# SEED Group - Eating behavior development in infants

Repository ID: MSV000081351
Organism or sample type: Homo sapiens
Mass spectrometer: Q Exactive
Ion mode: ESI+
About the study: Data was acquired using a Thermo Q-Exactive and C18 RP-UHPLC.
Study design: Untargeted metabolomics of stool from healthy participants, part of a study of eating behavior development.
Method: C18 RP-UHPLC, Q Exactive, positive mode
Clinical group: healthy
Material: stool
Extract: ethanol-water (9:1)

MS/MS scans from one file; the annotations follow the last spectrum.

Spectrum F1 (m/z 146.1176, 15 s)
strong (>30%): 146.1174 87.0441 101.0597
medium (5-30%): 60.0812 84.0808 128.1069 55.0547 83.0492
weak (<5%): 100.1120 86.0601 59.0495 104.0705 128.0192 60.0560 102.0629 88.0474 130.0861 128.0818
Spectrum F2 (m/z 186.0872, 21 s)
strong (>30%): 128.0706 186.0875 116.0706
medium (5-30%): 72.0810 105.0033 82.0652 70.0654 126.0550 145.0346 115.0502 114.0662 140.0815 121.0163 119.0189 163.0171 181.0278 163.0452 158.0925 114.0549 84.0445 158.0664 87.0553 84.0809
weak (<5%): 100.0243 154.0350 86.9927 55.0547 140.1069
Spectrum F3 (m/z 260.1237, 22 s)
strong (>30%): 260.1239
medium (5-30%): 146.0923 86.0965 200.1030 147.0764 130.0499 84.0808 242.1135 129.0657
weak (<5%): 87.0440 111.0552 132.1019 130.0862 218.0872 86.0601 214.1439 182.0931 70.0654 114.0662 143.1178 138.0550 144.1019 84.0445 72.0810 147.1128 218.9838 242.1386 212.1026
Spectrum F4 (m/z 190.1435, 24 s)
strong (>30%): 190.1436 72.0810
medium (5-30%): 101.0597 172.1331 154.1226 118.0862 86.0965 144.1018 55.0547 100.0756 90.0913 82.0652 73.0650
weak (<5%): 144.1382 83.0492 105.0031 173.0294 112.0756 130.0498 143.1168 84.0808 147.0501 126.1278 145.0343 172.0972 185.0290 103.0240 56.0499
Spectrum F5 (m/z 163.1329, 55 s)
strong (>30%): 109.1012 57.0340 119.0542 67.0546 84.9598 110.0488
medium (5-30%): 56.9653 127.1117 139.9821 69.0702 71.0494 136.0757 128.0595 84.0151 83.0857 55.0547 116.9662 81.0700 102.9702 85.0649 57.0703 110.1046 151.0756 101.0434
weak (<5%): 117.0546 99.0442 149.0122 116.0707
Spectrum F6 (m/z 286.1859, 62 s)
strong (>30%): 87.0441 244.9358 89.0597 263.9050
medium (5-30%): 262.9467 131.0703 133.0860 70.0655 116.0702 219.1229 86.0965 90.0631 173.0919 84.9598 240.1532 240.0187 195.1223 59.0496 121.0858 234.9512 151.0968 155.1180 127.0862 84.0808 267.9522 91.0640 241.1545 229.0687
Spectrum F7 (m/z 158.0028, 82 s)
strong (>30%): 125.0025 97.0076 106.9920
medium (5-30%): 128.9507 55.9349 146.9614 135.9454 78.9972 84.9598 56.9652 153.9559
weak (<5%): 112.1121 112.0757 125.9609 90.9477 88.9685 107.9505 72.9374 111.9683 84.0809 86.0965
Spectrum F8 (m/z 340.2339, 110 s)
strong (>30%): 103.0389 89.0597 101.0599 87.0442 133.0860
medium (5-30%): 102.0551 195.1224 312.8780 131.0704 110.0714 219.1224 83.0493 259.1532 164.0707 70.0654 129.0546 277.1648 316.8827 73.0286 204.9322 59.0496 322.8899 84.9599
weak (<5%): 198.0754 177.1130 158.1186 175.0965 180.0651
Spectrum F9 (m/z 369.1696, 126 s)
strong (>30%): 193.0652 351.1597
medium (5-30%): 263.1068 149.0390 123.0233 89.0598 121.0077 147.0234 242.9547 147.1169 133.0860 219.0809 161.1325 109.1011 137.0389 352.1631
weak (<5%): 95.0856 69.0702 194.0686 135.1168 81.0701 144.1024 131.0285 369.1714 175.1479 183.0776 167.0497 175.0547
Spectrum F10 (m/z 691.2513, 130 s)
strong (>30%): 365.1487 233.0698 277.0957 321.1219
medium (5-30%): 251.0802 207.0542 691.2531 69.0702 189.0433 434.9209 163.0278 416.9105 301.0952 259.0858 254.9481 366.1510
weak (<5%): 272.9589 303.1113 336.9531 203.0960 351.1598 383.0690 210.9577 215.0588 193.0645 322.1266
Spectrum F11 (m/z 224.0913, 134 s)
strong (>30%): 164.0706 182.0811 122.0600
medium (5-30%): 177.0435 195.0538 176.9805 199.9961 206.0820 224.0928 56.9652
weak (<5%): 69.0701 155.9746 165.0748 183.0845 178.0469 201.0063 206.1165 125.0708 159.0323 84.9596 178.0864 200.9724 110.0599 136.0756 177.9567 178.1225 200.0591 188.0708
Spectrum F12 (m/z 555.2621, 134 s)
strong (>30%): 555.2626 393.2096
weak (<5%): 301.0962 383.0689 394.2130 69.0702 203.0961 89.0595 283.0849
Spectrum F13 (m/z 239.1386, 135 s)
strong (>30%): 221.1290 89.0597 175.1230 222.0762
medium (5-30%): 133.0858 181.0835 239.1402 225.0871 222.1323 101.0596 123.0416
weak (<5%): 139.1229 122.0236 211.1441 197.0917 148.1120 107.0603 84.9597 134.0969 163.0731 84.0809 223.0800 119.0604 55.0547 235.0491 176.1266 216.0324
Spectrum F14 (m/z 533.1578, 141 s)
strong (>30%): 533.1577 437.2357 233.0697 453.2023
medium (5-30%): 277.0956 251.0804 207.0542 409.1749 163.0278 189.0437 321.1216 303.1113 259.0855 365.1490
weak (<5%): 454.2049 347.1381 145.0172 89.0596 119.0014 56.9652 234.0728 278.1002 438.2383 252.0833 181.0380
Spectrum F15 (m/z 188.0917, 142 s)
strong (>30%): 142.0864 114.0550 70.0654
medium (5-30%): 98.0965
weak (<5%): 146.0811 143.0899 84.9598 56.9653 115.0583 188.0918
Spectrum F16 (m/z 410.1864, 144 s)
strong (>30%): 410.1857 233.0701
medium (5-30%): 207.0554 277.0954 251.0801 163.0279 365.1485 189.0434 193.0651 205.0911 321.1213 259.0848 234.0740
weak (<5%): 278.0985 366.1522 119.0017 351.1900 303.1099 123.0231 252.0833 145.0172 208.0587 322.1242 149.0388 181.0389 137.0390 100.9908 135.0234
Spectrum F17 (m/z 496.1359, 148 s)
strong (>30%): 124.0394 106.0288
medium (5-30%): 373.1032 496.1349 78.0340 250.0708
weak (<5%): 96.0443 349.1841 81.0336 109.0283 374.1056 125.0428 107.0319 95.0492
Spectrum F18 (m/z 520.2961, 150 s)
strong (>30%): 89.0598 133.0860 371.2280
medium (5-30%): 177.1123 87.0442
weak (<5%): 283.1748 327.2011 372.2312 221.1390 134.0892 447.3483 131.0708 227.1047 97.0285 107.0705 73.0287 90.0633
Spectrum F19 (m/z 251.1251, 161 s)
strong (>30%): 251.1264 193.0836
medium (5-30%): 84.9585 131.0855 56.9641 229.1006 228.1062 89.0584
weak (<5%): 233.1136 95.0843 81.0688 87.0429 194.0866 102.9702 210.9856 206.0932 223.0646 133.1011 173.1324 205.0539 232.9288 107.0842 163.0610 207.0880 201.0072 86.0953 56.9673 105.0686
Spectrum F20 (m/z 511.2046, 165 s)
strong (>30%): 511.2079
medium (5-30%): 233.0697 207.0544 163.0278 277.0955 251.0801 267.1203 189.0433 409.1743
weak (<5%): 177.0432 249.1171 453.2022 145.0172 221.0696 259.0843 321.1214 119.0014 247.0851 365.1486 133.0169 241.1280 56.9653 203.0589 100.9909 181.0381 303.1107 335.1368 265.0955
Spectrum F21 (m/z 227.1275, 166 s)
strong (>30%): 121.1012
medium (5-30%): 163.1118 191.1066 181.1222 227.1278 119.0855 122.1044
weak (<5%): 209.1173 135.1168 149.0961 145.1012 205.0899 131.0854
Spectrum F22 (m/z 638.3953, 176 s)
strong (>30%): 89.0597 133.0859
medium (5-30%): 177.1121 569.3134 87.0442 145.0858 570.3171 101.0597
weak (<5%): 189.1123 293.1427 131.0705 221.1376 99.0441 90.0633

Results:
F1 (146.1176): Level 3: related to the [M+H]+ ion of C2:0 N-Acyl 5-aminovaleric acid, CC(=O)NCCCCC(=O)O, with +H2 -O (-13.9793 Da). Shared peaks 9, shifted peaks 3. Ion C7H16NO2+, neutral C7H15NO2. Treat the relationship as a lead only.
Peak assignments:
146.1174 C7H16NO2+ (precursor)
128.1069 C7H14NO+
104.0705 C4H10NO2+
101.0597 C5H9O2+
100.1120 C6H14N+
87.0441 C4H7O2+
86.0601 C4H8NO+
83.0492 C5H7O+
60.0812 C3H10N+
59.0495 C3H7O+
55.0547 C4H7+
F2 (186.0872): Tentative composition C7H12N3O3+.
Peak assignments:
186.0875 C7H12N3O3+ (precursor)
158.0925 C6H12N3O2+
140.0815 C6H10N3O+
128.0706 C6H10NO2+
126.0550 C6H8NO2+
116.0706 C5H10NO2+
115.0502 C4H7N2O2+
114.0662 C4H8N3O+
114.0549 C5H8NO2+
87.0553 C3H7N2O+
84.0809 C5H10N+
84.0445 C4H6NO+
82.0652 C5H8N+
72.0810 C4H10N+
70.0654 C4H8N+
55.0547 C4H7+
F3 (260.1237): Composition C10H18N3O5+; not identified further.
Peak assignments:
260.1239 C10H18N3O5+ (precursor)
242.1135 C10H16N3O4+
212.1026 C9H14N3O3+
200.1030 C8H14N3O3+
182.0931 C8H12N3O2+
147.1128 C6H15N2O2+
147.0764 C5H11N2O3+
146.0923 C5H12N3O2+
144.1019 C7H14NO2+
143.1178 C7H15N2O+
138.0550 C7H8NO2+
132.1019 C6H14NO2+
130.0862 C6H12NO2+
130.0499 C5H8NO3+
129.0657 C5H9N2O2+
114.0662 C4H8N3O+
111.0552 C5H7N2O+
87.0440 C4H7O2+
86.0965 C5H12N+
86.0601 C4H8NO+
84.0808 C5H10N+
84.0445 C4H6NO+
72.0810 C4H10N+
70.0654 C4H8N+
F4 (190.1435): Ion C9H20NO3+, likely [M+H]+ of C9H19NO3; structure open.
Ranked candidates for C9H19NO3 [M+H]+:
CC(O)C(C)NCCCCC(=O)O (in silico) (0.08)
5-(4-hydroxybutylamino)pentanoic acid, O=C(O)CCCCNCCCCO (0.07)
other (0.85)
Peak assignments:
190.1436 C9H20NO3+ (precursor)
172.1331 C9H18NO2+
154.1226 C9H16NO+
144.1382 C8H18NO+
144.1018 C7H14NO2+
126.1278 C8H16N+
118.0862 C5H12NO2+
112.0756 C6H10NO+
101.0597 C5H9O2+
100.0756 C5H10NO+
90.0913 C4H12NO+
86.0965 C5H12N+
84.0808 C5H10N+
83.0492 C5H7O+
82.0652 C5H8N+
73.0650 C4H9O+
72.0810 C4H10N+
56.0499 C3H6N+
55.0547 C4H7+
F5 (163.1329): Ion C8H19O3+, likely [M+H]+ of C8H18O3; structure open.
Peak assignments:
127.1117 C8H15O+
109.1012 C8H13+
85.0649 C5H9O+
83.0857 C6H11+
81.0700 C6H9+
71.0494 C4H7O+
69.0702 C5H9+
67.0546 C5H7+
57.0703 C4H9+
57.0340 C3H5O+
55.0547 C4H7+
F6 (286.1859): Composition C11H28NO7+; not identified further.
Peak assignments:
219.1229 C10H19O5+
195.1223 C8H19O5+
151.0968 C6H15O4+
131.0703 C6H11O3+
121.0858 C5H13O3+
89.0597 C4H9O2+
87.0441 C4H7O2+
59.0496 C3H7O+
F7 (158.0028): Unknown.
F8 (340.2339): Composition C15H34NO7+; not identified further.
Peak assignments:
277.1648 C13H25O6+
259.1532 C13H23O5+
195.1224 C8H19O5+
177.1130 C8H17O4+
175.0965 C8H15O4+
164.0707 C9H10NO2+
131.0704 C6H11O3+
129.0546 C6H9O3+
103.0389 C4H7O3+
101.0599 C5H9O2+
89.0597 C4H9O2+
87.0442 C4H7O2+
83.0493 C5H7O+
73.0286 C3H5O2+
59.0496 C3H7O+
F9 (369.1696): Precursor ion composition C22H25O5+; no structure assigned.
Peak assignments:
369.1714 C22H25O5+ (precursor)
351.1597 C22H23O4+
263.1068 C18H15O2+
219.0809 C16H11O+
193.0652 C14H9O+
161.1325 C12H17+
147.1169 C11H15+
109.1011 C8H13+
95.0856 C7H11+
69.0702 C5H9+
F10 (691.2513): Unknown.
F11 (224.0913): Ion C11H14NO4+, likely [M+H]+ of C11H13NO4; structure open. Class: Phenylpropanoic acids.
Ranked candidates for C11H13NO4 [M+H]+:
3-(3-acetamido-4-hydroxyphenyl)propanoic acid, CC(=O)Nc1cc(CCC(=O)O)ccc1O (0.26)
other (0.74)
Peak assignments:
224.0928 C11H14NO4+ (precursor)
206.0820 C11H12NO3+
182.0811 C9H12NO3+
164.0706 C9H10NO2+
122.0600 C7H8NO+
69.0701 C5H9+
F12 (555.2621): Ion C22H44NaO14+, likely [M+Na]+ of C22H44O14; structure open. Class: Organooxygen compounds. Another ion of the same compound would help confirm this.
Peak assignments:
555.2626 C22H44NaO14+ (precursor)
393.2096 C16H34NaO9+
69.0702 C5H9+
F13 (239.1386): Ion C12H19N2O3+, likely [M+H]+ of C12H18N2O3; structure open. Class: Carboxylic acids and derivatives.
Peak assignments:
239.1402 C12H19N2O3+ (precursor)
221.1290 C12H17N2O2+
175.1230 C11H15N2+
139.1229 C8H15N2+
122.0236 C6H4NO2+
101.0596 C5H9O2+
F14 (533.1578): Unassigned.
F15 (188.0917): Ion C8H14NO4+, likely [M+H]+ of C8H13NO4; structure open. Class: Carboxylic acids and derivatives.
Peak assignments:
188.0918 C8H14NO4+ (precursor)
146.0811 C6H12NO3+
142.0864 C7H12NO2+
114.0550 C5H8NO2+
98.0965 C6H12N+
70.0654 C4H8N+
F16 (410.1864): Unassigned.
F17 (496.1359): Ion C24H22N3O9+, likely [M+H]+ of C24H21N3O9; structure open.
Ranked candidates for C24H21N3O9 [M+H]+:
O=C(OC1C(O)C(O)C(O)C(OC(=O)c2cccnc2)C1OC(=O)c1cccnc1)c1cccnc1 (0.17)
O=C(OC1C(O)C(O)C(OC(=O)c2cccnc2)C(OC(=O)c2cccnc2)C1O)c1cccnc1 (0.17)
O=C(OCC1OC(OC(=O)c2cccnc2)C(O)C(OC(=O)c2cccnc2)C1O)c1cccnc1 (0.16)
other (0.50)
Peak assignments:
496.1349 C24H22N3O9+ (precursor)
373.1032 C18H17N2O7+
250.0708 C12H12NO5+
124.0394 C6H6NO2+
106.0288 C6H4NO+
96.0443 C5H6NO+
78.0340 C5H4N+
F18 (520.2961): Ion C21H46NO13+, likely [M+NH4]+ of C21H42O13; structure open. Class: Organooxygen compounds.
Ranked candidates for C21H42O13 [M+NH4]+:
OCCOCCOCCOCCOCCOCCOCCOCCOC1OCC(O)C(O)C1O (in silico) (0.10)
OCCOCCOCCOCCOCCOCCOCCOCCOC1OC(CO)C(O)C1O (in silico) (0.05)
other (0.85)
Peak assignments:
371.2280 C16H35O9+
327.2011 C14H31O8+
283.1748 C12H27O7+
177.1123 C8H17O4+
89.0598 C4H9O2+
87.0442 C4H7O2+
F19 (251.1251): Ion C12H20NaO4+, likely [M+Na]+ of C12H20O4; structure open.
Peak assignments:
251.1264 C12H20NaO4+ (precursor)
233.1136 C12H18NaO3+
193.0836 C9H14NaO3+
131.0855 C10H11+
F20 (511.2046): Not annotated.
F21 (227.1275): Ion C12H19O4+, likely [M+H]+ of C12H18O4; structure open.
Ranked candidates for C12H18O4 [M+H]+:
12-hydroxyjasmonic acid, O=C(O)CC1CCC(=O)C1CC=CCCO (0.15)
5-[4-(5-oxooxolan-2-yl)butyl]oxolan-2-one, O=C1CCC(CCCCC2CCC(=O)O2)O1 (0.14)
other (0.71)
Peak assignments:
227.1278 C12H19O4+ (precursor)
209.1173 C12H17O3+
191.1066 C12H15O2+
181.1222 C11H17O2+
163.1118 C11H15O+
135.1168 C10H15+
121.1012 C9H13+
119.0855 C9H11+
F22 (638.3953): Ion C27H60NO15+, likely [M+NH4]+ of C27H56O15; structure open. Class: Glycerolipids.
Ranked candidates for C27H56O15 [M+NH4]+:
OCCOCCOCCOCCOCCOCCOCCOCCOCCOCCOCCOCOCCOCCO (0.11)
OCCOCCOCCOCCOCCOCCOCC(O)COCCOCCOCCOCCOCCOCCO (in silico) (0.10)
other (0.79)
Peak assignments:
177.1121 C8H17O4+
145.0858 C7H13O3+
101.0597 C5H9O2+
89.0597 C4H9O2+
87.0442 C4H7O2+
